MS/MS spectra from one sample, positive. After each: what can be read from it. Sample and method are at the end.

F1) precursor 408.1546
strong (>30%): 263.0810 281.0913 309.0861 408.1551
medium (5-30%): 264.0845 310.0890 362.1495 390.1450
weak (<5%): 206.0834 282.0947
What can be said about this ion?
C22H22N3O5+; most likely C22H21N3O5 as [M+H]+. No structure assigned. Confidence 0.94. Retention 294 s.
Ranked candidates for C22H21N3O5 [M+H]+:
CC(C)C(NC(=O)c1cc2c([nH]c3ccccc32)c(-c2ccc(CO)o2)n1)C(=O)O (in silico) (0.23)
none of these (0.77)
Assigned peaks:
263.0810 C16H11N2O2+ (loss of C6H11NO3)
281.0913 C16H13N2O3+ (loss of C6H9NO2)
309.0861 C17H13N2O4+ (loss of C5H9NO)
362.1495 C21H20N3O3+ (loss of CH2O2)
390.1450 C22H20N3O4+ (loss of H2O)
408.1551 C22H22N3O5+ precursor

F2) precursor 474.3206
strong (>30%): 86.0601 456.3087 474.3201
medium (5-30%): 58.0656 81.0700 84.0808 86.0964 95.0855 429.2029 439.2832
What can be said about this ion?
The ion is C28H44NO5+. Confidence 0.98. Retention 294 s.
Assigned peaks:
58.0656 C3H8N+
81.0700 C6H9+
84.0808 C5H10N+
86.0601 C4H8NO+
86.0964 C5H12N+
95.0855 C7H11+
439.2832 C28H39O4+ (loss of H2O + NH3)
456.3087 C28H42NO4+ (loss of H2O)
474.3201 C28H44NO5+ precursor

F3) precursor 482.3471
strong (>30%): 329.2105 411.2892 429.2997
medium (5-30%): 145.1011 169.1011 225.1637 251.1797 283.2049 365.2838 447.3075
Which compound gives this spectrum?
C27H48NO6+; most likely C27H44O6 as [M+NH4]+. No structure assigned. Confidence 0.95. Retention 293 s.
Ranked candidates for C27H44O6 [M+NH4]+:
Ecdysone, CC(C(O)CCC(C)(C)O)C1CCC2(O)C3=CC(=O)C4CC(O)C(O)CC4(C)C3CCC12C (0.15)
Ponasterone A, CC(C)CCC(O)C(C)(O)C1CCC2(O)C3=CC(=O)C4CC(O)C(O)CC4(C)C3CCC12C (0.08)
CC(=CCCC(C)C1CCC2C3C(O)CC4CC(O)CC(O)C4(C)C3CC(O)C12C)C(=O)O (0.03)
none of these (0.74)
Assigned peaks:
145.1011 C11H13+
169.1011 C13H13+
225.1637 C17H21+
251.1797 C19H23+
365.2838 C26H37O+ (loss of CH11NO5)
411.2892 C27H39O3+ (loss of H9NO3)
429.2997 C27H41O4+ (loss of 2 H2O + NH3)

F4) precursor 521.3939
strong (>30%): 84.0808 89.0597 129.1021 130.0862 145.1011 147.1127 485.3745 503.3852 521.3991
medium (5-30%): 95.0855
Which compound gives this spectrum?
Level 3: C30H52N2O5 | [M+H]+ | Lys-HDCA or isomer | C12(C)CCC(O)CC1C(O)CC1C3CCC(C(C)CCC(=O)NC(CCCCN)C(=O)O)C3(C)CCC12 Ambiguous: Lys-CDCA (CC(CCC(=O)NC(CCCCN)C(=O)O)C1CCC2C3C(O)CC4CC(O)CCC4(C)C3CCC12C) fits too. Retention 291 s.
Assigned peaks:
84.0808 C5H10N+
95.0855 C7H11+
129.1021 C6H13N2O+
130.0862 C6H12NO2+
145.1011 C11H13+
147.1127 C6H15N2O2+
485.3745 C30H49N2O3+ (loss of 2 H2O)
503.3852 C30H51N2O4+ (loss of H2O)
521.3991 C30H53N2O5+ precursor

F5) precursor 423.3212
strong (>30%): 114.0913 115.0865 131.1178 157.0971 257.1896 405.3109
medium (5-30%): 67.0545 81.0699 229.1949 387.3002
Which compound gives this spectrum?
C24H43N2O4+; most likely C24H42N2O4 as [M+H]+. No structure assigned. Confidence 0.88. Retention 291 s.
Assigned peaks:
67.0545 C5H7+
81.0699 C6H9+
114.0913 C6H12NO+
115.0865 C5H11N2O+
131.1178 C6H15N2O+
157.0971 C7H13N2O2+
229.1949 C17H25+ (loss of C7H18N2O4)
387.3002 C24H39N2O2+ (loss of 2 H2O)
405.3109 C24H41N2O3+ (loss of H2O)

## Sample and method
Organism or sample type: Homo sapiens
MS platform: Q Exactive
Study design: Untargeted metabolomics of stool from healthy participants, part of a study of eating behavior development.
Method: C18 RP-UHPLC, Q Exactive, positive mode
Material: stool
Clinical group: healthy
Extract: ethanol-water (9:1)
Data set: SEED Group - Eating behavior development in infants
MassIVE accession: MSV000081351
